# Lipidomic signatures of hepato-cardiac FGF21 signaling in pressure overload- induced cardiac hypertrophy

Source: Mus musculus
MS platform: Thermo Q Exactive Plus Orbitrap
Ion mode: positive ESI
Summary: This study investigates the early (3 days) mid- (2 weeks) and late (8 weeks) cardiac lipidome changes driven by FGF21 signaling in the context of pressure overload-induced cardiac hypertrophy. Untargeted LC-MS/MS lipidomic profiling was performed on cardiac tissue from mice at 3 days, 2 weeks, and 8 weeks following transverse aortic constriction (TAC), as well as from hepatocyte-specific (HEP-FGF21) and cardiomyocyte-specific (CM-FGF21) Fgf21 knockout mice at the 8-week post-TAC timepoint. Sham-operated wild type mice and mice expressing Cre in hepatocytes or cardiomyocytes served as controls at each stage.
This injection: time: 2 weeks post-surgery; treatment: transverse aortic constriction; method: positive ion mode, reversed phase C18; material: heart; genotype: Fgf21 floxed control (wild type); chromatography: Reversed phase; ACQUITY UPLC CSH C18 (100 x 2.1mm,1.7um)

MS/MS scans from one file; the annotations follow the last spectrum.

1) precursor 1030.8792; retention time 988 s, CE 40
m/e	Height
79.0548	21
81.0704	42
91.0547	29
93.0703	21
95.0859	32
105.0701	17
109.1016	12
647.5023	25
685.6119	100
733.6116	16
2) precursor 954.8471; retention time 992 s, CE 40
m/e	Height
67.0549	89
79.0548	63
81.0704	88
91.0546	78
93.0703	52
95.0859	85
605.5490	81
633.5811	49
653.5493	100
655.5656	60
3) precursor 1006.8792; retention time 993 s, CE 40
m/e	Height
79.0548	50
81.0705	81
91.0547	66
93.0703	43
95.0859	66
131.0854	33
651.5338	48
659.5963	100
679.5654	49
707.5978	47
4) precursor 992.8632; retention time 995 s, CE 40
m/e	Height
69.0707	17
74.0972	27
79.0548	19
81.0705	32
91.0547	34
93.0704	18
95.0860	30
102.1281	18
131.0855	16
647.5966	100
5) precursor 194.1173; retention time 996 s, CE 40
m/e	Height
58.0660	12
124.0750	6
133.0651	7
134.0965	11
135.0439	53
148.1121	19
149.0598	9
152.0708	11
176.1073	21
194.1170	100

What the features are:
1 (1030.8792): Tentative composition C67H116NO6+.
Peak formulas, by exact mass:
79.0548 C6H7+
81.0704 C6H9+
91.0547 C7H7+
93.0703 C7H9+
95.0859 C7H11+
105.0701 C8H9+
109.1016 C8H13+
647.5023 C43H67O4+
685.6119 C45H81O4+
733.6116 C49H81O4+
2 (954.8471): Likely formula C61H108O6 ([M+NH4]+, ion C61H112NO6+). Class: Glycerolipids. Estimated probability 0.96.
Peak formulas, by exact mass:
67.0549 C5H7+
79.0548 C6H7+
81.0704 C6H9+
91.0546 C7H7+
93.0703 C7H9+
95.0859 C7H11+
605.5490 C39H73O4+
633.5811 C41H77O4+
653.5493 C43H73O4+
655.5656 C43H75O4+
3 (1006.8792): Ion formula C65H116NO6+; adduct and structure open. Class: Glycerolipids. Estimated probability 0.98.
Peak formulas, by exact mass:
79.0548 C6H7+
81.0705 C6H9+
91.0547 C7H7+
93.0703 C7H9+
95.0859 C7H11+
131.0854 C10H11+
651.5338 C43H71O4+
659.5963 C43H79O4+
679.5654 C45H75O4+
707.5978 C47H79O4+
4 (992.8632): Ion formula C64H114NO6+; adduct and structure open. Class: Glycerolipids. Estimated probability 0.97.
Peak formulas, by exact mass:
69.0707 C5H9+
79.0548 C6H7+
81.0705 C6H9+
91.0547 C7H7+
93.0704 C7H9+
95.0860 C7H11+
131.0855 C10H11+
647.5966 C42H79O4+
5 (194.1173): Ion formula C11H16NO2+; adduct and structure open.
Candidates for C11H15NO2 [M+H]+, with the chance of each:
2-phenyl-2-(propylamino)acetic acid, CCCNC(C(=O)O)c1ccccc1: 11%
4-[2-(prop-2-enylamino)ethyl]benzene-1,2-diol, C=CCNCCc1ccc(O)c(O)c1: 4%
something else: 85%
Peak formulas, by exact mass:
58.0660 C3H8N+
133.0651 C9H9O+ (C2H7NO lost)
134.0965 C9H12N+ (C2H4O2 lost)
135.0439 C8H7O2+ (C3H9N lost)
148.1121 C10H14N+ (CH2O2 lost)
149.0598 C9H9O2+ (C2H7N lost)
152.0708 C8H10NO2+ (C3H6 lost)
176.1073 C11H14NO+ (H2O lost)
194.1170 C11H16NO2+ precursor
